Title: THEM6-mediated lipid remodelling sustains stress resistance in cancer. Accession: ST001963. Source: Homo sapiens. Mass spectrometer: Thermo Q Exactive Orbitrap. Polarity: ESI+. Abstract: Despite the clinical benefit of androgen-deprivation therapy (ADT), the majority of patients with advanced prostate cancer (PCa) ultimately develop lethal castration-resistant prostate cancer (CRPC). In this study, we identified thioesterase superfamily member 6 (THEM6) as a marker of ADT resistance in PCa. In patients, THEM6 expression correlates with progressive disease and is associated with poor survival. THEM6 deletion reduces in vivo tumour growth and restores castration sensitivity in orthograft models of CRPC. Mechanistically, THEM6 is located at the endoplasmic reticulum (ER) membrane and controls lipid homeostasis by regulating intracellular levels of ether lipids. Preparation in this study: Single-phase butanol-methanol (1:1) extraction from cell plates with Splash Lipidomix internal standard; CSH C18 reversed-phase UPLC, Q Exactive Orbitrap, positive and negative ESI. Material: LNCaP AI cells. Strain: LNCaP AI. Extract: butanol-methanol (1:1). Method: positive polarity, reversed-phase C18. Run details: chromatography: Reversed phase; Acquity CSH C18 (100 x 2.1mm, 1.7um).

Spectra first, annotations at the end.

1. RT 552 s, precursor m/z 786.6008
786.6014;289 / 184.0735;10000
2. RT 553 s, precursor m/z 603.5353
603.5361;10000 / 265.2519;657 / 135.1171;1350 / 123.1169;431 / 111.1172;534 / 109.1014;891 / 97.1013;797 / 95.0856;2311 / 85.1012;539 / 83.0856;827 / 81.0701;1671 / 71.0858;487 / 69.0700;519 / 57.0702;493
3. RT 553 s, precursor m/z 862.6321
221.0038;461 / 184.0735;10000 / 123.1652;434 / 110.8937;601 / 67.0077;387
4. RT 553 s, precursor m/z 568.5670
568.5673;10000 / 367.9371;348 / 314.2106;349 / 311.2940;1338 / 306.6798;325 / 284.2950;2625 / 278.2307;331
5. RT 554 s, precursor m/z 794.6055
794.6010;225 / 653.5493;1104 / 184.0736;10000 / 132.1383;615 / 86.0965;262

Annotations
1 (786.6008): Composition C44H85NO8P+; not identified further. Likely class: Glycerophospholipids.
Peaks:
m/z 786.6014 precursor
m/z 184.0735 C5H15NO4P+
2 (603.5353): C39H71O4+; most likely C39H72O5 as [M+H-H2O]+. No structure assigned. Likely class: Glycerolipids.
Peaks:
m/z 603.5361 precursor
m/z 265.2519 C18H33O+
m/z 135.1171 C10H15+
m/z 123.1169 C9H15+
m/z 111.1172 C8H15+
m/z 109.1014 C8H13+
m/z 97.1013 C7H13+
m/z 95.0856 C7H11+
m/z 85.1012 C6H13+
m/z 83.0856 C6H11+
m/z 81.0701 C6H9+
m/z 71.0858 C5H11+
m/z 69.0700 C5H9+
m/z 57.0702 C4H9+
3 (862.6321): Lipid: PC 42:6 (C50H88NO8P, [M+H]+).
Peaks:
m/z 184.0735 C5H15NO4P+
4 (568.5670): Composition C36H74NO3+; not identified further.
Peaks:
m/z 568.5673 precursor
m/z 311.2940 C20H39O2+
m/z 284.2950 C18H38NO+
5 (794.6055): [M+H]+ of PC O-38:5, C46H84NO7P (rule-based lipid annotation).
Peaks:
m/z 794.6010 precursor
m/z 184.0736 C5H15NO4P+
m/z 132.1383 C7H18NO+
